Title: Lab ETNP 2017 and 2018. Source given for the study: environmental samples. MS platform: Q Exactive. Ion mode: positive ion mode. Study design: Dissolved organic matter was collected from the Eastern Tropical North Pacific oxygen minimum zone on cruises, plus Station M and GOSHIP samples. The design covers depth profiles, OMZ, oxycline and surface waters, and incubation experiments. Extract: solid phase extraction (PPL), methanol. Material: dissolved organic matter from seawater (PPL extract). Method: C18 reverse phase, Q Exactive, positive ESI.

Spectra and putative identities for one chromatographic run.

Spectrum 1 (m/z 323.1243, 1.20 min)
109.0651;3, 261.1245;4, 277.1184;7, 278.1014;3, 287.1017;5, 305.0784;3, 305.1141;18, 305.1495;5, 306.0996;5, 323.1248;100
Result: The ion is C15H19N2O6+.

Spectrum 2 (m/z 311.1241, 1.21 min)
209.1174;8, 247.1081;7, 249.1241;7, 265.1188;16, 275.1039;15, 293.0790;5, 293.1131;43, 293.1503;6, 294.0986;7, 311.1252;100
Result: Ion C14H19N2O6+, likely [M+H]+ of C14H18N2O6; structure open.

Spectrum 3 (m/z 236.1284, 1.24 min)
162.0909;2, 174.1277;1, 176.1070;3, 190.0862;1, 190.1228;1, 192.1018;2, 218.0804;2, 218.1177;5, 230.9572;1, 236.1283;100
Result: The ion is C13H18NO3+.
Candidates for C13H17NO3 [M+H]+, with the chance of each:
- Virosine B, O=C1C=C2CC3C(O)CC2(O1)C1CCCCN31, p=0.16
- O=C1C=C2CC(O)C3CC2(O1)C1CCCCN31, p=0.04
- O=C1C=C2C(O)CC3CC2(O1)C1CCCCN31, p=0.03
- not listed, p=0.77

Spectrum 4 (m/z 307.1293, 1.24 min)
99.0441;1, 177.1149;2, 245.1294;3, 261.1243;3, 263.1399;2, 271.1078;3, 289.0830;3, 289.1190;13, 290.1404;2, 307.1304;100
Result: The ion is C15H19N2O5+.

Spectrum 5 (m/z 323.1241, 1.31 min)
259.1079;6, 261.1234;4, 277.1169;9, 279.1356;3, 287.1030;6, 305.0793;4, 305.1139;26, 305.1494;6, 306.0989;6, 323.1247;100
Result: The ion is C15H19N2O6+.

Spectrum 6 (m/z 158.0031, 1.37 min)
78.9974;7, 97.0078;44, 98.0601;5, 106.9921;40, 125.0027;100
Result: No annotation.

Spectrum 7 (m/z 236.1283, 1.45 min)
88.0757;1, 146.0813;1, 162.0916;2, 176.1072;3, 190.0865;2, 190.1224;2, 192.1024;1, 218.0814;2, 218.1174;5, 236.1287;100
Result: The ion is C13H18NO3+.

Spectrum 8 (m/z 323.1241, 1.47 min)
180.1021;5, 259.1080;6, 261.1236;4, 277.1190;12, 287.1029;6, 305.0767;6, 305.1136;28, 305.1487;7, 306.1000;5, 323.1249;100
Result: The ion is C15H19N2O6+.

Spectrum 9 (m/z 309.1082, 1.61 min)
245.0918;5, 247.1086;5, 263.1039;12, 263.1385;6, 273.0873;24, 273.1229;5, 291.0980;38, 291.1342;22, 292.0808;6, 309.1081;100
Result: The ion is C14H17N2O6+.

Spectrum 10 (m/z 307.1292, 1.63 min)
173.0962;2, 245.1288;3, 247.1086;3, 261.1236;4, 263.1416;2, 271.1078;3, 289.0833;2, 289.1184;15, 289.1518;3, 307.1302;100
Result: The ion is C15H19N2O5+.

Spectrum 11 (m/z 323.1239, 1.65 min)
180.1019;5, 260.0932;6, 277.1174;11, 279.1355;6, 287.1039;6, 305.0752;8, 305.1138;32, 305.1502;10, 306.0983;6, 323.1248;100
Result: The ion is C15H19N2O6+.

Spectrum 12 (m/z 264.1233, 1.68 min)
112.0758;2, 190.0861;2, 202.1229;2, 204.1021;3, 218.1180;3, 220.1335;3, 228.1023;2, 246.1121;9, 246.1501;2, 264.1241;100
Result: The ion is C14H18NO4+.

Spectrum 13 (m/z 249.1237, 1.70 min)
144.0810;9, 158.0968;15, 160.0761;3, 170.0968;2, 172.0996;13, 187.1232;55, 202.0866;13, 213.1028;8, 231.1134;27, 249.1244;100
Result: The ion is C13H17N2O3+.

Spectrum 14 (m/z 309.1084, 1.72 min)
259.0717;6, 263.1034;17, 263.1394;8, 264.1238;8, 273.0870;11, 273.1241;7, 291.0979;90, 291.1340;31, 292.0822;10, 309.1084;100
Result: The ion is C14H17N2O6+.

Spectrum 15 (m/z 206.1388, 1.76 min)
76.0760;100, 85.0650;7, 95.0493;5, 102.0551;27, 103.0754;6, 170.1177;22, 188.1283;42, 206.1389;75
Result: [M+H]+ of Dexpanthenol (C9H19NO4); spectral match. CC(C)(CO)C(O)C(=O)NCCCO

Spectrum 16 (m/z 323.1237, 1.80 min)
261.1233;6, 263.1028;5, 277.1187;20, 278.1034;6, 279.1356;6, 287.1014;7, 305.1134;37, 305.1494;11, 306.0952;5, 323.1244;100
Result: The ion is C15H19N2O6+.

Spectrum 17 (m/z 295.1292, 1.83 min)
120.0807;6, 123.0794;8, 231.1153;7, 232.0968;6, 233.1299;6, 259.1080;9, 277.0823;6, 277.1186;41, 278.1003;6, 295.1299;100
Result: Ion C14H19N2O5+, likely [M+H]+ of C14H18N2O5; structure open.

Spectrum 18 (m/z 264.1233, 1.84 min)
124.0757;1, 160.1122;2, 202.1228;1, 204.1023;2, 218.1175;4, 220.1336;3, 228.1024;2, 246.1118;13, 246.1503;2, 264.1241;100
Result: The ion is C14H18NO4+.

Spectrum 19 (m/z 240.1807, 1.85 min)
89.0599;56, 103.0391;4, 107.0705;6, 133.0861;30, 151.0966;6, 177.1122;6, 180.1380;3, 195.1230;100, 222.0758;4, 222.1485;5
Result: Ion C10H26NO5+, likely [M+NH4]+ of C10H22O5; structure open.
Candidates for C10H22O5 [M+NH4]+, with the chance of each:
- 3,6,9,12-Tetraoxatetradecan-1-ol, CCOCCOCCOCCOCCO, p=0.43
- not listed, p=0.57

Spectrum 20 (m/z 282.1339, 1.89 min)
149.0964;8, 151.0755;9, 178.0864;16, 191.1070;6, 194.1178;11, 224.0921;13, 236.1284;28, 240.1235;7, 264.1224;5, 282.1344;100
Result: Ion C14H20NO5+, likely [M+H]+ of C14H19NO5; structure open.
Candidates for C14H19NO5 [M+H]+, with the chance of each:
- CC(=O)C=CC=C(C)C1CNC(C(=O)O)C1CC(=O)O (in silico), p=0.22
- not listed, p=0.78

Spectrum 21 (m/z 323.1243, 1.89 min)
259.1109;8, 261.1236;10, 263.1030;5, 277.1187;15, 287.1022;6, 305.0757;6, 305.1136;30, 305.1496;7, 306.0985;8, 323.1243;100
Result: The ion is C15H19N2O6+.

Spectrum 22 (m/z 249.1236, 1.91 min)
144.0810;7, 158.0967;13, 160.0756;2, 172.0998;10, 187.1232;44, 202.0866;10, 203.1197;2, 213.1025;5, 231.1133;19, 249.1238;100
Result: The ion is C13H17N2O3+.

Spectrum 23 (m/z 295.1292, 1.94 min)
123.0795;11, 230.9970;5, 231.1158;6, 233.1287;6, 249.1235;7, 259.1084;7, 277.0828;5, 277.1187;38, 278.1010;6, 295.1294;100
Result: The ion is C14H19N2O5+.

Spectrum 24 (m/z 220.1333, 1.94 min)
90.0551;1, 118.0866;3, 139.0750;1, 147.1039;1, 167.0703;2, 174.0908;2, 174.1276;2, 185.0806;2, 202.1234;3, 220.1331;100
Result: Ion C13H18NO2+, likely [M+H]+ of C13H17NO2; structure open.

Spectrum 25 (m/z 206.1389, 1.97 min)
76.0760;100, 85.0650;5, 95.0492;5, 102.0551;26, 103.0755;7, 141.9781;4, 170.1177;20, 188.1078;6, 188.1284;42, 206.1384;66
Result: Level 2: Dexpanthenol | C9H19NO4 | [M+H]+ | C(C)(C)(CO)C(O)C(=O)NCCCO

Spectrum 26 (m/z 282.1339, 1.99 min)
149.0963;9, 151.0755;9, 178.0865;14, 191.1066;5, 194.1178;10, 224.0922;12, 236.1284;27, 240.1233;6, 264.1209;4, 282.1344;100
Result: Ion C14H20NO5+, likely [M+H]+ of C14H19NO5; structure open. Likely class: Carboxylic acids and derivatives.
Candidates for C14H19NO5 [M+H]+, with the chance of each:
- CC(=O)C=CC=C(C)C1CNC(C(=O)O)C1CC(=O)O (in silico), p=0.22
- not listed, p=0.78

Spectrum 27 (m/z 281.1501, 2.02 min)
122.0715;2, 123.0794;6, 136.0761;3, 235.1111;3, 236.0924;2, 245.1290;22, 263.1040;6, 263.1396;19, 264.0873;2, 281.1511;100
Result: The ion is C14H21N2O4+.

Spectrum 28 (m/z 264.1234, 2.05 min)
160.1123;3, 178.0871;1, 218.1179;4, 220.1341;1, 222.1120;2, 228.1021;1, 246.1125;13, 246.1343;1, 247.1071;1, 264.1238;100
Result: The ion is C14H18NO4+.

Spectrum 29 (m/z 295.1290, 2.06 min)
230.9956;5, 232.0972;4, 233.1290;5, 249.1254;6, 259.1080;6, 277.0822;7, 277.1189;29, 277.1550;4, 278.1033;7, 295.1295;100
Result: The ion is C14H19N2O5+.

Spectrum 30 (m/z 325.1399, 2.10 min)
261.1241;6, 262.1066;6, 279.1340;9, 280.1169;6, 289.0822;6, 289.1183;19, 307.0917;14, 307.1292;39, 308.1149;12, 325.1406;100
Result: The ion is C15H21N2O6+.
